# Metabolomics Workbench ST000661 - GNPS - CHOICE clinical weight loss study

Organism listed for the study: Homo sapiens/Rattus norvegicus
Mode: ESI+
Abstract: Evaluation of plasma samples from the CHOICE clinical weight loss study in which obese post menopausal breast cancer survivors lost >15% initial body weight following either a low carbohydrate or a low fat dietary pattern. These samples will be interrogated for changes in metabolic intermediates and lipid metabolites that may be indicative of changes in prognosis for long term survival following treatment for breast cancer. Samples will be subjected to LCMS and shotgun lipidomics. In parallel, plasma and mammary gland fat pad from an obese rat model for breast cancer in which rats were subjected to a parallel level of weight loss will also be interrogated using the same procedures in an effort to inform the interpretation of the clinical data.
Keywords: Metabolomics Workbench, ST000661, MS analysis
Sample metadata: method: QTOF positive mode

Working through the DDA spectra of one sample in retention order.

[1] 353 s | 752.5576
752.559,999(C43H79NO7P+ (precursor)) 184.073,627(C5H15NO4P+) 693.497,100 611.492,43 125.001,36 610.491,34 706.536,28 744.562,14 166.080,13
Ion formula C43H79NO7P+; adduct and structure open. Likely class: Glycerophospholipids.

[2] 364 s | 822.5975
822.600,999(C47H85NO8P+ (precursor)) 184.074,394(C5H15NO4P+) 806.569,318(C46H81NO8P+) 125.001,63 496.336,28 166.064,26(C12H8N+) 478.325,24 623.508,20 550.322,17 764.560,17(C44H79NO7P+) 184.858,16 764.583,16 185.076,12 819.982,10
Ion formula C47H85NO8P+; adduct and structure open.

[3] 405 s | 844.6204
844.618,999(C50H87NO7P+ (precursor)) 786.599,557 184.073,301(C5H15NO4P+) 835.618,24 185.073,13
[M+H]+ of PC O-42:8, C50H86NO7P (rule-based lipid annotation). Sum composition; the individual chains are not resolved.

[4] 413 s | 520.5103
236.237,999(C16H30N+) 264.268,745(C18H34N+) 282.279,317(C18H36NO+) 252.268,289(C17H34N+) 224.239,141(C15H30N+) 502.477,94 264.288,68 502.491,63 282.057,47 250.251,44
Lipid: Cer 34:1;O2 (C34H67NO3, [M+H-H2O]+). Sum composition; the individual chains are not resolved.

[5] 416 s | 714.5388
714.545,999(C40H77NO7P+ (precursor)) 337.275,609(C21H37O3+) 378.284,319 573.523,190(C38H69O3+) 280.298,53 452.325,34 325.273,29(C20H37O3+) 293.285,27(C20H37O+)
Ion formula C40H77NO7P+; adduct and structure open. Likely class: Glycerophospholipids.

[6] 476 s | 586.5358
551.506,999(C35H67O4+) 313.272,588 586.531,207 569.508,126 551.531,46 123.117,29 285.245,22 264.266,21
C35H72NO5+; most likely C35H68O5 as [M+NH4]+. No structure assigned.

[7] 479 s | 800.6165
184.074,999(C5H15NO4P+) 659.597,134(C43H79O4+) 185.079,88 125.003,42 184.097,23
Ion formula C45H87NO8P+; adduct and structure open. Likely class: Glycerophospholipids.

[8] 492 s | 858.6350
858.645,999(C51H89NO7P+ (precursor)) 385.272,251 474.369,211(C26H53NO4P+) 184.073,47(C5H15NO4P+) 717.639,37 717.608,30 195.039,29 798.553,27(C48H79O7P+•) 376.385,15 837.700,11 779.609,11(C50H84O4P+) 778.621,11 508.279,9 474.393,8 385.302,7 135.115,7 119.083,6 197.134,5 186.075,5
Ion formula C51H89NO7P+; adduct and structure open.

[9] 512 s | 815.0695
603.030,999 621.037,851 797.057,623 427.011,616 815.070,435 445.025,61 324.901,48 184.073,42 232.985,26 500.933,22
No annotation.

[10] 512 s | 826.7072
808.700,999(C49H94NO7+) 646.648,464(C43H84NO2+) 767.592,350 195.036,230 184.072,211(C9H12O4+•) 264.270,142(C18H34N+) 621.611,119 643.602,89 628.637,83(C43H82NO+) 628.656,83 382.404,51(C25H52NO+) 767.639,47(C46H87O8+) 664.667,46 621.658,45(C42H85O2+) 278.283,37 278.290,31 808.794,31 768.604,30 767.505,30 664.644,28 577.514,26 808.764,23
C49H96NO8+; most likely C49H95NO8 as [M+H]+. No structure assigned.

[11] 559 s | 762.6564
762.656,999(C47H88NO6+ (precursor)) 184.072,226 465.391,221 463.377,165(C29H51O4+) 601.524,137 491.405,132 517.421,125 745.635,114(C47H85O6+) 573.476,90(C36H63NO4+•) 547.471,88(C35H63O4+) 489.396,83(C31H53O4+) 575.505,74(C37H67O4+) 519.455,45 467.410,38(C29H55O4+) 432.293,37 573.496,32 519.445,20 121.100,15 185.084,12 179.001,12
Formula only (level 4): ion C47H88NO6+; adduct uncertain.

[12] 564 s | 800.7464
782.739,999(C52H96NO3+) 800.747,444(C52H98NO4+ (precursor)) 264.269,185(C18H34N+) 502.495,164 522.522,52(C34H68NO2+) 599.502,36 520.506,36 184.071,30 518.490,24 505.429,24 236.237,21
C52H98NO4+; most likely C52H97NO4 as [M+H]+. No structure assigned.
Chance of each structure for C52H97NO4 [M+H]+: CCCCCC=CCC=CCCCCCCCC(=O)OCC(NC(=O)CCCCCCCCCCCCCCC)C(O)C=CCCCCCCCCCCCCC (in silico): 18% | not listed: 82%

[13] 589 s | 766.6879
766.685,999(C47H92NO6+ (precursor)) 493.420,316 467.410,227(C29H55O4+) 495.439,206(C31H59O4+) 521.455,137(C33H61O4+) 577.514,118 551.501,108(C35H67O4+) 523.469,85 549.477,69(C34H63NO4+•) 465.393,62(C29H53O4+) 467.377,44 184.072,40(C9H12O4+•) 523.490,32 581.532,31 239.238,20(C16H31O+) 521.434,17 707.507,15 625.505,14 605.529,14 580.537,13 549.525,13(C36H69O3+) 493.383,12
Precursor ion composition C47H92NO6+; no structure assigned.

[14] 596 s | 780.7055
780.709,999(C48H94NO6+ (precursor)) 521.454,268(C33H61O4+) 535.472,197(C34H63O4+) 745.629,191 509.455,186(C32H61O4+) 563.501,152(C36H67O4+) 481.421,131 184.073,127(C9H12O4+•) 507.441,113(C32H59O4+) 549.489,110(C35H65O4+) 523.480,67 537.507,57 575.514,54 721.488,52 509.475,50 744.456,31 523.464,28 495.449,25 745.680,24 721.521,24 597.515,22 577.527,19
Level 4: C48H94NO6+.

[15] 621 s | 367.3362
367.337,999(C27H43+ (precursor)) 255.210,122(C19H27+) 159.117,121(C12H15+) 215.177,112 241.196,89(C18H25+) 203.181,27
Ion formula C27H43+; adduct and structure open. Likely class: Steroids and steroid derivatives.

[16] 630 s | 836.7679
836.765,999(C52H102NO6+ (precursor)) 563.502,354(C36H67O4+) 577.516,196 537.484,194 551.504,164(C35H67O4+) 591.522,77(C37H69NO4+•) 565.522,73(C36H69O4+) 579.533,73(C37H71O4+) 549.486,65(C35H65O4+) 563.532,52 184.071,44 535.459,33 719.557,29 313.270,14 535.491,13 523.483,12
Ion formula C52H102NO6+; adduct and structure open. Likely class: Glycerolipids.
